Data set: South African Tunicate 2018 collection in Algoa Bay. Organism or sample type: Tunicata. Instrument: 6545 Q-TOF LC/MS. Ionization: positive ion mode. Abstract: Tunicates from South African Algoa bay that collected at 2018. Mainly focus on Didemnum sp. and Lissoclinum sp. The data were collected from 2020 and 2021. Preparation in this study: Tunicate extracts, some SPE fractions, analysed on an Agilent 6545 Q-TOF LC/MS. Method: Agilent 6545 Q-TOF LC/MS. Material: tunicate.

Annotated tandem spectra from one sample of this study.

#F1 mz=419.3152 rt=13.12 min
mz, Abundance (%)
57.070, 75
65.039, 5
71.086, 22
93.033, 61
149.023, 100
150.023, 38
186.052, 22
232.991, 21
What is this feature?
C26H42O4, [M+H]+: Diisononyl phthalate or an isomer (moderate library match). CC(C)CCCCCCOC(=O)c1ccccc1C(=O)OCCCCCCC(C)C.
Annotated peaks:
- 149.023: C8H5O3+
- 93.033: C6H5O+
- 71.086: C5H11+
- 65.039: C5H5+
- 57.070: C4H9+

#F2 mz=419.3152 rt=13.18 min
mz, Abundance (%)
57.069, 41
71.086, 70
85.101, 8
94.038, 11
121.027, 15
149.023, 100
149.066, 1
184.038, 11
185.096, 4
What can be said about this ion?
[M+H]+ of Diisononyl phthalate (C26H42O4); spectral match. CC(C)CCCCCCOC(=O)c1ccccc1C(=O)OCCCCCCC(C)C The isomer Maxacalcitol (C=C1C(=CC=C2CCCC3(C)C2CCC3C(C)OCCC(C)(C)O)CC(O)CC1O) fits about as well. Belongs to Benzenoids / Benzene and substituted derivatives.
Annotated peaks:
- 149.023: C8H5O3+
- 85.101: C6H13+
- 71.086: C5H11+
- 57.069: C4H9+

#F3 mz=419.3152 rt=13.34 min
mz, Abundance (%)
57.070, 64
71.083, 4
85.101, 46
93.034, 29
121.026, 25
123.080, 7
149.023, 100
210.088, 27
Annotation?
[M+H]+, C26H42O4, CC(C)CCCCCCOC(=O)c1ccccc1C(=O)OCCCCCCC(C)C, Diisononyl phthalate [level 2] No standard was run, so an isomer is possible.
Annotated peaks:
- 149.023: C8H5O3+
- 93.034: C6H5O+
- 85.101: C6H13+
- 57.070: C4H9+

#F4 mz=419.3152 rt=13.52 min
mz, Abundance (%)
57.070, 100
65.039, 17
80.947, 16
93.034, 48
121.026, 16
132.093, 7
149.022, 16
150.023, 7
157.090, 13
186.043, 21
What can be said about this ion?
Likely formula C26H42O4 ([M+H]+, ion C26H43O4+).
Annotated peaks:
- 149.022: C8H5O3+
- 93.034: C6H5O+
- 65.039: C5H5+
- 57.070: C4H9+

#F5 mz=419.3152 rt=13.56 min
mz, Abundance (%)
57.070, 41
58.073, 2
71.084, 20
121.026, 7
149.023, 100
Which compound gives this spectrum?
Likely formula C26H42O4 ([M+H]+, ion C26H43O4+). Class: Benzene and substituted derivatives.
Annotated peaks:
- 149.023: C8H5O3+
- 57.070: C4H9+
Chance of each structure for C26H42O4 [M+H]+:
- Diisononyl phthalate, CC(C)CCCCCCOC(=O)c1ccccc1C(=O)OCCCCCCC(C)C: 0.30
- Bis(3,5,5-trimethylhexyl) phthalate, CC(CCOC(=O)c1ccccc1C(=O)OCCC(C)CC(C)(C)C)CC(C)(C)C: 0.07
- Octyl decyl phthalate, CCCCCCCCCCOC(=O)c1ccccc1C(=O)OCCCCCCCC: 0.05
- Dinonyl phthalate, CCCCCCCCCOC(=O)c1ccccc1C(=O)OCCCCCCCCC: 0.04
- CC(C)CCCCCCCOC(=O)c1ccccc1C(=O)OCCCCCC(C)C: 0.04
- none of these: 0.50

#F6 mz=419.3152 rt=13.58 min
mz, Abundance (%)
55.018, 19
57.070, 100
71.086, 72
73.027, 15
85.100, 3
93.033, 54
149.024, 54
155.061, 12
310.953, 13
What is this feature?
Diisononyl phthalate, C26H42O4, [M+H]+, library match (level 2). SMILES C(CCCOC(=O)c1ccccc1C(=O)OCCCCCCC(C)C)CCC(C)C Isomers are not excluded.
Annotated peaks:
- 149.024: C8H5O3+
- 93.033: C6H5O+
- 71.086: C5H11+
- 57.070: C4H9+

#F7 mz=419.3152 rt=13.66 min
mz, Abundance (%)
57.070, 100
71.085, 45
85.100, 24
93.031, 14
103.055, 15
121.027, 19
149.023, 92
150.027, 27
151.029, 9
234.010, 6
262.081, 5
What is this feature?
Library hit: Diisononyl phthalate; C26H42O4; [M+H]+; CC(C)CCCCCCOC(=O)c1ccccc1C(=O)OCCCCCCC(C)C. Regioisomers cannot be ruled out by MS2. Compound class: Benzenoids > Benzene and substituted derivatives.
Annotated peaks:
- 149.023: C8H5O3+
- 71.085: C5H11+
- 57.070: C4H9+

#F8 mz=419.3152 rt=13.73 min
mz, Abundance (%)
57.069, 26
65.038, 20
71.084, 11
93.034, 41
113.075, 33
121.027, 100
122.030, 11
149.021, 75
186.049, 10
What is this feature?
C26H42O4, seen as [M+H]+. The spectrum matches Diisononyl phthalate, CC(C)CCCCCCOC(=O)c1ccccc1C(=O)OCCCCCCC(C)C (MSI level 2). Stereochemistry is not determined. (Benzenoids / Benzene and substituted derivatives).
Annotated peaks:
- 121.027: C7H5O2+
- 93.034: C6H5O+
- 65.038: C5H5+
- 57.069: C4H9+

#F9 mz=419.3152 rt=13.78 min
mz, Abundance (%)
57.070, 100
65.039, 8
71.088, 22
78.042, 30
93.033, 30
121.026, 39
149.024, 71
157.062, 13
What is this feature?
[M+H]+ of Diisononyl phthalate (C26H42O4); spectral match. CC(C)CCCCCCOC(=O)c1ccccc1C(=O)OCCCCCCC(C)C Regioisomers cannot be ruled out by MS2.
Annotated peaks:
- 149.024: C8H5O3+
- 93.033: C6H5O+
- 65.039: C5H5+
- 57.070: C4H9+

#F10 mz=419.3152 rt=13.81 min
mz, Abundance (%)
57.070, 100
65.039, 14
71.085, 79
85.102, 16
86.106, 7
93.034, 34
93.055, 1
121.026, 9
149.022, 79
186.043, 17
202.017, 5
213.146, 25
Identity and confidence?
[M+H]+ of Diisononyl phthalate (C26H42O4); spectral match. CC(C)CCCCCCOC(=O)c1ccccc1C(=O)OCCCCCCC(C)C A positional isomer or stereoisomer could give the same spectrum. Belongs to Benzenoids > Benzene and substituted derivatives.
Annotated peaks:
- 149.022: C8H5O3+
- 93.034: C6H5O+
- 85.102: C6H13+
- 71.085: C5H11+
- 57.070: C4H9+

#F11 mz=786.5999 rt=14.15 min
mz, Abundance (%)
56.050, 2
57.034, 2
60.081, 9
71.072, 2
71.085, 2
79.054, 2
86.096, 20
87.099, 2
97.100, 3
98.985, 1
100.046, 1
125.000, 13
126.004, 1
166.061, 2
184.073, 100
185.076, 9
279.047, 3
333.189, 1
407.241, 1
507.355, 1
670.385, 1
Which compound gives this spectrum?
PC 36:2, C44H84NO8P, [M+H]+; phosphatidylcholine by its class-specific fragments.
Annotated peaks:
- 184.073: C5H15NO4P+
- 125.000: C2H6O4P+
- 86.096: C5H12N+
- 60.081: C3H10N+

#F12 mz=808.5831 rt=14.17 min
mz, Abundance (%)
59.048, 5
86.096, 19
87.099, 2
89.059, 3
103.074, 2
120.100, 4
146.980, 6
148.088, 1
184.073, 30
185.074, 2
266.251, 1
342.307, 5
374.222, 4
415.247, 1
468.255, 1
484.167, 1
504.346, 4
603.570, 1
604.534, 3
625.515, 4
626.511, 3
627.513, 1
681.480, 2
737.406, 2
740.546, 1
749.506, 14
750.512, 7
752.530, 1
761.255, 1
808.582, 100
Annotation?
Composition C44H84NNaO8P+; not identified further. Class: Glycerophospholipids. This ion alone may not settle the call.
Annotated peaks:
- 808.582: precursor
- 749.506: C41H75NaO8P+
- 681.480: C37H71NaO7P+
- 504.346: C26H51NO6P+
- 103.074: C5H11O2+
- 86.096: C5H12N+

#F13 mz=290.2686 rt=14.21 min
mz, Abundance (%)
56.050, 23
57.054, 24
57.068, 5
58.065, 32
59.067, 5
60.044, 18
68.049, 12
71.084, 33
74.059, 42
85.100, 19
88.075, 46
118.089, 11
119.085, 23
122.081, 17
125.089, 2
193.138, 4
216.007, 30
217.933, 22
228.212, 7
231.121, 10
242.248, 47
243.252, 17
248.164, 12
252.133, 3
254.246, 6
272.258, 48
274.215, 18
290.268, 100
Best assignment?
Composition C16H36NO3+; not identified further.
Annotated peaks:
- 290.268: precursor
- 272.258: C16H34NO2+
- 254.246: C16H32NO+
- 242.248: C15H32NO+
- 122.081: C4H12NO3+
- 119.085: C9H11+
- 88.075: C4H10NO+
- 74.059: C3H8NO+
- 68.049: C4H6N+
- 60.044: C2H6NO+
- 58.065: C3H8N+
- 56.050: C3H6N+

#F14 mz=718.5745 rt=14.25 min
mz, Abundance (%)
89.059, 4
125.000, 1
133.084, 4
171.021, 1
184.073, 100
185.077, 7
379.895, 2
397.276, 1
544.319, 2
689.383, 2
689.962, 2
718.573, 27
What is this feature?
Lipid: PC O-32:1 (C40H80NO7P, [M+H]+).
Annotated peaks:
- 718.573: precursor
- 184.073: C5H15NO4P+

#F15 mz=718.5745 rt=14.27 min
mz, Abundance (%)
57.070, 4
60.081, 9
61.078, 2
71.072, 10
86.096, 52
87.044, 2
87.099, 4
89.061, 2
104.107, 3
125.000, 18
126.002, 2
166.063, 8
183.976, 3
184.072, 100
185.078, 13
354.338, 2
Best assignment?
[M+H]+ of PC O-32:1, C40H80NO7P (rule-based lipid annotation). Only the total of carbons and double bonds is known.
Annotated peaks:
- 184.072: C5H15NO4P+
- 166.063: C5H13NO3P+
- 125.000: C2H6O4P+
- 86.096: C5H12N+
- 60.081: C3H10N+
- 57.070: C4H9+

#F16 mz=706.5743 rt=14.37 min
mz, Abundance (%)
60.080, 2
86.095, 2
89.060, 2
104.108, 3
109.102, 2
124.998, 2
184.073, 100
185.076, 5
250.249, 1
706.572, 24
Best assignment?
ether phosphatidylcholine; PC O-31:0; C39H80NO7P; [M+H]+.
Annotated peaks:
- 706.572: precursor
- 184.073: C5H15NO4P+

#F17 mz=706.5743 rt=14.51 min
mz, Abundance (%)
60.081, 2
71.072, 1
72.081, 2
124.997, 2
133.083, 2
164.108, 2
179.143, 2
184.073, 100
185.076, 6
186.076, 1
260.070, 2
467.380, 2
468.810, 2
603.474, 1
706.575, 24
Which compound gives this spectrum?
ether phosphatidylcholine; PC O-31:0; C39H80NO7P; [M+H]+.
Annotated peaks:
- 706.575: precursor
- 184.073: C5H15NO4P+

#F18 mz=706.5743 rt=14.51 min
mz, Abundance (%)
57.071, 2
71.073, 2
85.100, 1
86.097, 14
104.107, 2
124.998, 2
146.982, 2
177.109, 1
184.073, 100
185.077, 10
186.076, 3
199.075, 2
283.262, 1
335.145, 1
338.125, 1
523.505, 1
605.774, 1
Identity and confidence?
Level 3: PC O-31:0 | C39H80NO7P | [M+H]+.
Annotated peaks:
- 184.073: C5H15NO4P+
- 86.097: C5H12N+
